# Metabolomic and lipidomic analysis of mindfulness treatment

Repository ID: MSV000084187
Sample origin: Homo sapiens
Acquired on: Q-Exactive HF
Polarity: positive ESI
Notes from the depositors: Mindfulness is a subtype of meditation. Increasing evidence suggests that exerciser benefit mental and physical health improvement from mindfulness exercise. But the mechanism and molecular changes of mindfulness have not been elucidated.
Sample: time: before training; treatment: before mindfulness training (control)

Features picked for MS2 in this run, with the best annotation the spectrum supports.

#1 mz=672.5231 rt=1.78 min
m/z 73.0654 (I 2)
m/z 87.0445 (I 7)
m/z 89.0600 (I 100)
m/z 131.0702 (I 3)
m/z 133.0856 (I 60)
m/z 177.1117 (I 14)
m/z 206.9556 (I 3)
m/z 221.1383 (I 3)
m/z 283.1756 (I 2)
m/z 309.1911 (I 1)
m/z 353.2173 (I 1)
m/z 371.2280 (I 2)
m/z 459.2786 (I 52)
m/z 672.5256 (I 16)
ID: Likely formula C34H70O11 ([M+NH4]+, ion C34H74NO11+). Confidence 0.93.
Candidates for C34H70O11 [M+NH4]+, with the chance of each: CCCCCCCCCCCCCCOCCOCCOCCOCCOCCOCCOCCOCCOCCOCCO: 28%; CCCCCCCCCCCCC(C)OCCOCCOCCOCCOCCOCCOCCOCCOCCOCCO (in silico): 5%; something else: 67%
Fragment ions: m/z 672.5256 precursor; m/z 459.2786 C20H43O11+; m/z 177.1117 C8H17O4+; m/z 133.0856 C6H13O3+; m/z 89.0600 C4H9O2+; m/z 87.0445 C4H7O2+

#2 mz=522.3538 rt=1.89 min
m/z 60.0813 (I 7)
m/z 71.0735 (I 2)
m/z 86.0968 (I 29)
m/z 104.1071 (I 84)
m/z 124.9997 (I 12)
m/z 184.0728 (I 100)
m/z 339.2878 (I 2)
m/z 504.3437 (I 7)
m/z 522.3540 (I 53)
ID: [M+H]+ of LPC 18:1, C26H52NO7P (rule-based lipid annotation). The chain is known only by its carbons and double bonds.
Fragment ions: m/z 522.3540 precursor; m/z 504.3437 C26H51NO6P+ loss of H2O; m/z 184.0728 C5H15NO4P+; m/z 124.9997 C2H6O4P+; m/z 104.1071 C5H14NO+; m/z 86.0968 C5H12N+; m/z 60.0813 C3H10N+

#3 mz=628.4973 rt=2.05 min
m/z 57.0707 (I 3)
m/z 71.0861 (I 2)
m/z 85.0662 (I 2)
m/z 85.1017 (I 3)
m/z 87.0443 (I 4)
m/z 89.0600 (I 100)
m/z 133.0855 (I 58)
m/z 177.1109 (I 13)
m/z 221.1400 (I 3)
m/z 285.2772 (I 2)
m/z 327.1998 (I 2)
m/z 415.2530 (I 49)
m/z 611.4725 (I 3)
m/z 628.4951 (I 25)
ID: Level 3: related to the [M+NH4]+ ion of Polidocanol, CCCCCCCCCCCCOCCOCCOCCOCCOCCOCCOCCOCCOCCO, with +C2H4 (+28.0313 Da). Ion C32H70NO10+, neutral C32H66O10. The formula is firmer than the structure.
Fragment ions: m/z 628.4951 precursor; m/z 611.4725 C32H67O10+ loss of NH3; m/z 415.2530 C18H39O10+; m/z 133.0855 C6H13O3+; m/z 89.0600 C4H9O2+; m/z 87.0443 C4H7O2+; m/z 85.1017 C6H13+; m/z 71.0861 C5H11+; m/z 57.0707 C4H9+

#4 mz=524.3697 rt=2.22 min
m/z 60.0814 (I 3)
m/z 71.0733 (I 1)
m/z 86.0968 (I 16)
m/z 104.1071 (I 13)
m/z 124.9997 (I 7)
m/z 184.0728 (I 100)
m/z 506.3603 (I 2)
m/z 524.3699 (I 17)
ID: Level 3: LPC 18:0 | C26H54NO7P | [M+H]+. Branching and the place of the chain on the backbone are not determined.
Fragment ions: m/z 524.3699 precursor; m/z 184.0728 C5H15NO4P+; m/z 124.9997 C2H6O4P+; m/z 104.1071 C5H14NO+; m/z 86.0968 C5H12N+

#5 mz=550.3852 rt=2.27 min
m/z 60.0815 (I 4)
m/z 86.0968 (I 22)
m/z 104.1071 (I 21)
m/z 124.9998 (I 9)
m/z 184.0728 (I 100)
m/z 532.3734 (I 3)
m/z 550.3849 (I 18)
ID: [M+H]+ of LPC 20:1, C28H56NO7P (rule-based lipid annotation).
Fragment ions: m/z 550.3849 precursor; m/z 184.0728 C5H15NO4P+; m/z 124.9998 C2H6O4P+; m/z 104.1071 C5H14NO+; m/z 86.0968 C5H12N+; m/z 60.0815 C3H10N+

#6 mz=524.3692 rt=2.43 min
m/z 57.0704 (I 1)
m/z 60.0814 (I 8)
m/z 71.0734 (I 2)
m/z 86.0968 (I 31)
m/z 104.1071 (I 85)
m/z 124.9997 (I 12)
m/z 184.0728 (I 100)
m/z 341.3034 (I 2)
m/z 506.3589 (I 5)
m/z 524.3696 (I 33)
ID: lysophosphatidylcholine; LPC 18:0; C26H54NO7P; [M+H]+.
Fragment ions: m/z 524.3696 precursor; m/z 506.3589 C26H53NO6P+ loss of H2O; m/z 184.0728 C5H15NO4P+; m/z 124.9997 C2H6O4P+; m/z 104.1071 C5H14NO+; m/z 86.0968 C5H12N+; m/z 60.0814 C3H10N+

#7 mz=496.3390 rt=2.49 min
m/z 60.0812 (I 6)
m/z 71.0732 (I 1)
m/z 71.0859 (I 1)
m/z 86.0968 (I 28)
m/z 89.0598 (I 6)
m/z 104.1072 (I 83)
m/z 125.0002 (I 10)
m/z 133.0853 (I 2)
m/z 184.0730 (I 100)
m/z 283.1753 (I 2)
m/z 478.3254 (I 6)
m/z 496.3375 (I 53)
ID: Level 3: LPC 16:0 | C24H50NO7P | [M+H]+.
Fragment ions: m/z 496.3375 precursor; m/z 184.0730 C5H15NO4P+; m/z 125.0002 C2H6O4P+; m/z 104.1072 C5H14NO+; m/z 86.0968 C5H12N+; m/z 60.0812 C3H10N+

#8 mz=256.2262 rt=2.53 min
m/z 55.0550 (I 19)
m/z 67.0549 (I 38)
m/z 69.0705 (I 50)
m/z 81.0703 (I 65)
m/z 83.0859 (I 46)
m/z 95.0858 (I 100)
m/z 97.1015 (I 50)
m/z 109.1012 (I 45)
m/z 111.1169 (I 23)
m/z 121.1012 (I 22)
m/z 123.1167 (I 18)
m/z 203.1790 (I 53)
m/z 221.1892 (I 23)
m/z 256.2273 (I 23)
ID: The ion is C15H30NO2+. Confidence 1.00.
Fragment ions: m/z 256.2273 precursor; m/z 221.1892 C15H25O+ loss of H2O + NH3; m/z 203.1790 C15H23+ loss of 2 H2O + NH3; m/z 123.1167 C9H15+; m/z 121.1012 C9H13+; m/z 111.1169 C8H15+; m/z 109.1012 C8H13+; m/z 97.1015 C7H13+; m/z 95.0858 C7H11+; m/z 83.0859 C6H11+; m/z 81.0703 C6H9+; m/z 69.0705 C5H9+; m/z 67.0549 C5H7+; m/z 55.0550 C4H7+

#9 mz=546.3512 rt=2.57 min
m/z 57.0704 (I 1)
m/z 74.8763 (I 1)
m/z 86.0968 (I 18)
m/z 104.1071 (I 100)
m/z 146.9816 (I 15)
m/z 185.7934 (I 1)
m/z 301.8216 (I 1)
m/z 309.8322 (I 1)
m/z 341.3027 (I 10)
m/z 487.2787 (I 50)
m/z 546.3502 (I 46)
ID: LPC 18:0, C26H54NO7P, [M+Na]+ (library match). Branching and the place of the chain on the backbone are not determined.
Fragment ions: m/z 546.3502 precursor; m/z 487.2787 C23H45NaO7P+ loss of C3H9N; m/z 146.9816 C2H5NaO4P+; m/z 104.1071 C5H14NO+; m/z 86.0968 C5H12N+

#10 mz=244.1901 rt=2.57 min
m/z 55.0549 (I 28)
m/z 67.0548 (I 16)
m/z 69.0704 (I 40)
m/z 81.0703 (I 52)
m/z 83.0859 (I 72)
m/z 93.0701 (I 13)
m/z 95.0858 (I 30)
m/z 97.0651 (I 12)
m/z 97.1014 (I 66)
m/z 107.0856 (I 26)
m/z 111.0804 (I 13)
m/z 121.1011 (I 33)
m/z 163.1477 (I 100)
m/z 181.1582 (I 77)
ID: The ion is C13H26NO3+. Confidence 1.00.
Fragment ions: m/z 181.1582 C12H21O+ loss of CH5NO2; m/z 163.1477 C12H19+ loss of CH7NO3; m/z 121.1011 C9H13+; m/z 111.0804 C7H11O+; m/z 107.0856 C8H11+; m/z 97.1014 C7H13+; m/z 97.0651 C6H9O+; m/z 95.0858 C7H11+; m/z 93.0701 C7H9+; m/z 83.0859 C6H11+; m/z 81.0703 C6H9+; m/z 69.0704 C5H9+; m/z 67.0548 C5H7+; m/z 55.0549 C4H7+

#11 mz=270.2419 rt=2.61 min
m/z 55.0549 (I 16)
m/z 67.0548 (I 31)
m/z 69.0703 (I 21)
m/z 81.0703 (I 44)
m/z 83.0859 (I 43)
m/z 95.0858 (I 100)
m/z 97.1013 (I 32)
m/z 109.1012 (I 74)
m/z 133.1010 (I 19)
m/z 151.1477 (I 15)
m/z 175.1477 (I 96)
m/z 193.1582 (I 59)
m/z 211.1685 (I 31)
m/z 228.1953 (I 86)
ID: The ion is C16H32NO2+. Confidence 0.90.
Fragment ions: m/z 228.1953 C13H26NO2+ loss of C3H6; m/z 211.1685 C13H23O2+ loss of C3H9N; m/z 193.1582 C13H21O+ loss of C3H11NO; m/z 175.1477 C13H19+ loss of C3H13NO2; m/z 151.1477 C11H19+; m/z 133.1010 C10H13+; m/z 109.1012 C8H13+; m/z 97.1013 C7H13+; m/z 95.0858 C7H11+; m/z 83.0859 C6H11+; m/z 81.0703 C6H9+; m/z 69.0703 C5H9+; m/z 67.0548 C5H7+; m/z 55.0549 C4H7+

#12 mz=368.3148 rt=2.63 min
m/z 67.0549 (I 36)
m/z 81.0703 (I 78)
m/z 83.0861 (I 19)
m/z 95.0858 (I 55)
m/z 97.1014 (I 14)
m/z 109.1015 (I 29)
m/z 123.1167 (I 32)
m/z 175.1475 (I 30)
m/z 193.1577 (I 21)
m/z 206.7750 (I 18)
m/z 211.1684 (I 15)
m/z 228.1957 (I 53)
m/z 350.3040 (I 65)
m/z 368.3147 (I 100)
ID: The ion is C22H42NO3+. Confidence 0.98.
Fragment ions: m/z 368.3147 precursor; m/z 228.1957 C13H26NO2+; m/z 211.1684 C13H23O2+; m/z 175.1475 C13H19+; m/z 123.1167 C9H15+; m/z 109.1015 C8H13+; m/z 97.1014 C7H13+; m/z 95.0858 C7H11+; m/z 83.0861 C6H11+; m/z 81.0703 C6H9+; m/z 67.0549 C5H7+

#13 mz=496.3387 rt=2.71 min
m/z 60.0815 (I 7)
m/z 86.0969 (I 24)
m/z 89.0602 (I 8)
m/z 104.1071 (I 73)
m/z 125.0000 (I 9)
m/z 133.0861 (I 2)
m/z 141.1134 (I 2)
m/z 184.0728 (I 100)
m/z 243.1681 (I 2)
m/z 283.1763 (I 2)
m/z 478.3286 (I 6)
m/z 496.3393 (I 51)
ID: Level 3: LPC 16:0 | C24H50NO7P | [M+H]+.
Fragment ions: m/z 496.3393 precursor; m/z 478.3286 C24H49NO6P+ loss of H2O; m/z 184.0728 C5H15NO4P+; m/z 125.0000 C2H6O4P+; m/z 104.1071 C5H14NO+; m/z 86.0969 C5H12N+; m/z 60.0815 C3H10N+

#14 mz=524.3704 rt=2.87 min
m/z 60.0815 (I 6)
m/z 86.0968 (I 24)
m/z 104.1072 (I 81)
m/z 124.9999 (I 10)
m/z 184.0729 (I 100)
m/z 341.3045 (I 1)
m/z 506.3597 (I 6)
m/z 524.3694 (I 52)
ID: Level 3: LPC 18:0 | C26H54NO7P | [M+H]+.
Fragment ions: m/z 524.3694 precursor; m/z 506.3597 C26H53NO6P+ loss of H2O; m/z 184.0729 C5H15NO4P+; m/z 124.9999 C2H6O4P+; m/z 104.1072 C5H14NO+; m/z 86.0968 C5H12N+; m/z 60.0815 C3H10N+

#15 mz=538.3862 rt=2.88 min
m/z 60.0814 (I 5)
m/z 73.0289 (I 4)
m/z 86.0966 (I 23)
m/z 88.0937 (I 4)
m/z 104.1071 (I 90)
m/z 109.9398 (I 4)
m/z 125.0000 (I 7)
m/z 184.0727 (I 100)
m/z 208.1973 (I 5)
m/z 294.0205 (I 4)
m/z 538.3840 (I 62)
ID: lysophosphatidylcholine; LPC 19:0; C27H56NO7P; [M+H]+.
Fragment ions: m/z 538.3840 precursor; m/z 184.0727 C5H15NO4P+; m/z 125.0000 C2H6O4P+; m/z 104.1071 C5H14NO+; m/z 86.0966 C5H12N+; m/z 60.0814 C3H10N+

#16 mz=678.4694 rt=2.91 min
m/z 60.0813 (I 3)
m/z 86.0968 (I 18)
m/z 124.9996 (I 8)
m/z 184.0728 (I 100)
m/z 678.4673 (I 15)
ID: The ion is C35H69NO9P+. Confidence 0.98.
Fragment ions: m/z 678.4673 precursor; m/z 184.0728 C5H15NO4P+; m/z 124.9996 C2H6O4P+; m/z 86.0968 C5H12N+

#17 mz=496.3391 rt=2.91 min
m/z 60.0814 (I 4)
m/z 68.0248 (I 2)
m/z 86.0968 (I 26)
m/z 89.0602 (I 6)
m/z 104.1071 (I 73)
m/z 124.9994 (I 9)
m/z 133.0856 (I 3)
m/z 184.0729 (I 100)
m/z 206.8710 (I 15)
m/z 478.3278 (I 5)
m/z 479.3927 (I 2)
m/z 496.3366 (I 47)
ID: Fragments are those of a lysophosphatidylcholine. Mass fits LPC 16:0, C24H50NO7P, as [M+H]+. Branching and the place of the chain on the backbone are not determined.
Fragment ions: m/z 496.3366 precursor; m/z 478.3278 C24H49NO6P+ loss of H2O; m/z 184.0729 C5H15NO4P+; m/z 124.9994 C2H6O4P+; m/z 104.1071 C5H14NO+; m/z 86.0968 C5H12N+

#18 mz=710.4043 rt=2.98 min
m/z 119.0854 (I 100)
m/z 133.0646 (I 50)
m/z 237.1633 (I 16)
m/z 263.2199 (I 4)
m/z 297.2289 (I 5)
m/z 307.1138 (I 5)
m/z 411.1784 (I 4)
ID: Not annotated.

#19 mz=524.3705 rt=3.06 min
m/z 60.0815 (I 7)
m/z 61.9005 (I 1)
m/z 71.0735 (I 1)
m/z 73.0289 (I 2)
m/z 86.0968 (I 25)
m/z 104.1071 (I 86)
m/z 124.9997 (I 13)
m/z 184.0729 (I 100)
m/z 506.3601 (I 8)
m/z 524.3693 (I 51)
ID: LPC 18:0, C26H54NO7P, [M+H]+; lysophosphatidylcholine by its class-specific fragments. The spectrum gives chain length, not branching or attachment site.
Fragment ions: m/z 524.3693 precursor; m/z 506.3601 C26H53NO6P+ loss of H2O; m/z 184.0729 C5H15NO4P+; m/z 124.9997 C2H6O4P+; m/z 104.1071 C5H14NO+; m/z 86.0968 C5H12N+; m/z 60.0815 C3H10N+

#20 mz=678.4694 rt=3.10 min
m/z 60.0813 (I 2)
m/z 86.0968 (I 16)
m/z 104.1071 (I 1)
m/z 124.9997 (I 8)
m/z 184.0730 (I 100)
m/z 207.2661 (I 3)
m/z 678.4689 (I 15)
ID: The ion is C35H69NO9P+. Confidence 0.98.
Fragment ions: m/z 678.4689 precursor; m/z 184.0730 C5H15NO4P+; m/z 124.9997 C2H6O4P+; m/z 86.0968 C5H12N+

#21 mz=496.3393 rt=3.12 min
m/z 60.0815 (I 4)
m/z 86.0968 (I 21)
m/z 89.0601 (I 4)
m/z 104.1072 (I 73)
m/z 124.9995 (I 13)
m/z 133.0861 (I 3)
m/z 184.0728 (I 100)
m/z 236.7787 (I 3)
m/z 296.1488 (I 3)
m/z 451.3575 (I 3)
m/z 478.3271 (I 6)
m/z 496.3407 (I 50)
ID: lysophosphatidylcholine; LPC 16:0; C24H50NO7P; [M+H]+. Branching and the place of the chain on the backbone are not determined.
Fragment ions: m/z 496.3407 precursor; m/z 184.0728 C5H15NO4P+; m/z 124.9995 C2H6O4P+; m/z 104.1072 C5H14NO+; m/z 86.0968 C5H12N+

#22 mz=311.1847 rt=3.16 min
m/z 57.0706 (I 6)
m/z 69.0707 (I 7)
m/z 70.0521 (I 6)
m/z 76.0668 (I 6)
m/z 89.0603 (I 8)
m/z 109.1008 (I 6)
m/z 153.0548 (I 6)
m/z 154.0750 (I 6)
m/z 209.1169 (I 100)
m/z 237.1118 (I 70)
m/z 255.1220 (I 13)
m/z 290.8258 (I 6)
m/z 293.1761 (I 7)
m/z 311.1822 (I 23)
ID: Best ion formula, uncertain: C17H27O5+. Confidence 0.83.
Fragment ions: m/z 311.1822 precursor; m/z 255.1220 C13H19O5+ loss of C4H8; m/z 237.1118 C13H17O4+ loss of C4H10O; m/z 209.1169 C12H17O3+; m/z 153.0548 C8H9O3+; m/z 109.1008 C8H13+; m/z 69.0707 C5H9+; m/z 57.0706 C4H9+

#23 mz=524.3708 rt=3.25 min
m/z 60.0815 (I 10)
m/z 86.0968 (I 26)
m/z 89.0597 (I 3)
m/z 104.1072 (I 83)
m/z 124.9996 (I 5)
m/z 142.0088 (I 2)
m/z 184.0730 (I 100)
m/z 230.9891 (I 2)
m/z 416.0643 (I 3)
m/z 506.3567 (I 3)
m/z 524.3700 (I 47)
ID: lysophosphatidylcholine; LPC 18:0; C26H54NO7P; [M+H]+.
Fragment ions: m/z 524.3700 precursor; m/z 184.0730 C5H15NO4P+; m/z 124.9996 C2H6O4P+; m/z 104.1072 C5H14NO+; m/z 86.0968 C5H12N+; m/z 60.0815 C3H10N+

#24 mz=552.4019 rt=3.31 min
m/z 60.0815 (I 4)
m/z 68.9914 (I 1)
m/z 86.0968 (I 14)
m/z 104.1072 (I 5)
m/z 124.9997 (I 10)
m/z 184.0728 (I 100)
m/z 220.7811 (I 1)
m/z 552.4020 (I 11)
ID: Lipid: LPC 20:0 (C28H58NO7P, [M+H]+). Branching and the place of the chain on the backbone are not determined.
Fragment ions: m/z 552.4020 precursor; m/z 184.0728 C5H15NO4P+; m/z 124.9997 C2H6O4P+; m/z 104.1072 C5H14NO+; m/z 86.0968 C5H12N+

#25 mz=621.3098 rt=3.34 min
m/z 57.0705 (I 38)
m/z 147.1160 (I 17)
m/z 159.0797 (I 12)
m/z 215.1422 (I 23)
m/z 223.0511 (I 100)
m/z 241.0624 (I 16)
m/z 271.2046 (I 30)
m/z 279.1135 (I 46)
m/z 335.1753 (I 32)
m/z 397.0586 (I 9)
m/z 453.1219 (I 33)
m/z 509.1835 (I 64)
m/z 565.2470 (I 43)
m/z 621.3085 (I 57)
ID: Likely formula C33H50O7P2 ([M+H]+, ion C33H51O7P2+). Class: Benzene and substituted derivatives. Confidence 0.98.
Candidates for C33H50O7P2 [M+H]+, with the chance of each: CC(C)(C)c1ccc(OP2OCC3(CO2)COP(=O)(Oc2ccc(C(C)(C)C)cc2C(C)(C)C)OC3)c(C(C)(C)C)c1: 30%; CC(C)(C)c1ccc(OP2(=O)OCC3(CO2)COP(=O)(c2ccc(C(C)(C)C)cc2C(C)(C)C)OC3)c(C(C)(C)C)c1 (in silico): 3%; something else: 67%
Fragment ions: m/z 621.3085 precursor; m/z 565.2470 C29H43O7P2+ loss of C4H8; m/z 509.1835 C25H35O7P2+; m/z 453.1219 C21H27O7P2+; m/z 335.1753 C12H33O6P2+; m/z 279.1135 C15H20O3P+; m/z 241.0624 C11H14O4P+; m/z 223.0511 C11H12O3P+; m/z 215.1422 C15H19O+; m/z 159.0797 C11H11O+; m/z 147.1160 C11H15+; m/z 57.0705 C4H9+

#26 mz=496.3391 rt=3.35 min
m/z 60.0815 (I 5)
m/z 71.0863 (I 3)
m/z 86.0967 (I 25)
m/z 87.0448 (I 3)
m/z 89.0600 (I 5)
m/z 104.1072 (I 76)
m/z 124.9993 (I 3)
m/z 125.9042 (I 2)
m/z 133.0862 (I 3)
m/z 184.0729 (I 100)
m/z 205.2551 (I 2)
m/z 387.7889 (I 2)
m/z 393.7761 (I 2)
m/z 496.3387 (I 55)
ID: LPC 16:0, C24H50NO7P, [M+H]+; lysophosphatidylcholine by its class-specific fragments. Branching and the place of the chain on the backbone are not determined.
Fragment ions: m/z 496.3387 precursor; m/z 184.0729 C5H15NO4P+; m/z 104.1072 C5H14NO+; m/z 86.0967 C5H12N+; m/z 60.0815 C3H10N+

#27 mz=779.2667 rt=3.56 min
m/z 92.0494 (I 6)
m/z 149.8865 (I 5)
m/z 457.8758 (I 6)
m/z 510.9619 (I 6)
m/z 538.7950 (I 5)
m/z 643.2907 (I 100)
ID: Unassigned.

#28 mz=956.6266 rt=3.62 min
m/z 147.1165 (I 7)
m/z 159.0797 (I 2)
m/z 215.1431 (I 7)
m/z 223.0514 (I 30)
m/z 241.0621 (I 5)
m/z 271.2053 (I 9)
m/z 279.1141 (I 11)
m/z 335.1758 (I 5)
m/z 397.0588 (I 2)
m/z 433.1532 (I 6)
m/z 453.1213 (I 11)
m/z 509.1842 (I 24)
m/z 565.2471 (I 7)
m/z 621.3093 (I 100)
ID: No annotation.

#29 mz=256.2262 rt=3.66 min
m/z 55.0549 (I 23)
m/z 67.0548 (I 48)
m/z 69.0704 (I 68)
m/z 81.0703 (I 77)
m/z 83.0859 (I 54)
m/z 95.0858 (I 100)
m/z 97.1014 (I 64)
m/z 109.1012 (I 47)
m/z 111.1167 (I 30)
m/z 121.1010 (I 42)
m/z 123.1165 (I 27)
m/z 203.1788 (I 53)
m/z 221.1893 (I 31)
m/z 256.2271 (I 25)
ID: The ion is C15H30NO2+. Confidence 1.00.
Fragment ions: m/z 256.2271 precursor; m/z 221.1893 C15H25O+ loss of H2O + NH3; m/z 203.1788 C15H23+ loss of 2 H2O + NH3; m/z 123.1165 C9H15+; m/z 121.1010 C9H13+; m/z 111.1167 C8H15+; m/z 109.1012 C8H13+; m/z 97.1014 C7H13+; m/z 95.0858 C7H11+; m/z 83.0859 C6H11+; m/z 81.0703 C6H9+; m/z 69.0704 C5H9+; m/z 67.0548 C5H7+; m/z 55.0549 C4H7+

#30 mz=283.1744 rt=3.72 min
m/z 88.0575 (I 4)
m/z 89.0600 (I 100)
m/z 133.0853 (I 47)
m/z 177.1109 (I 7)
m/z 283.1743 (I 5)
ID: Hexaethylene glycol, OCCOCCOCCOCCOCCOCCO or a close isomer (C12H26O7, [M+H]+). Class: Organooxygen compounds. Confidence 0.94.
Candidates for C12H26O7 [M+H]+, with the chance of each: Hexaethylene glycol, OCCOCCOCCOCCOCCOCCO: 47%; something else: 53%
Fragment ions: m/z 283.1743 precursor; m/z 133.0853 C6H13O3+; m/z 89.0600 C4H9O2+
